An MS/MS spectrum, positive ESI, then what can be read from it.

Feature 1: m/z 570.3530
104.1068 ... 25 C5H14NO+ | 133.0989 ... 10 | 184.0735 ... 100 C5H15NO4P+ | 337.1644 ... 10
338.1115 ... 11 | 338.1726 ... 9 C14H29NO6P+ | 379.2099 ... 9 | 388.3023 ... 9
552.3458 ... 10 C30H51NO6P+ loss of H2O | 570.3553 ... 19 precursor
Result: Fragments are those of a lysophosphatidylcholine. Mass fits LPC 22:5, C30H52NO7P, as [M+H]+. Elutes at 6.3 min.

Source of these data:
Study organism: Porites
Acquired on: maXis
This injection: method: maXis QTOF
Title: Coral Interface Metabolomics
Repository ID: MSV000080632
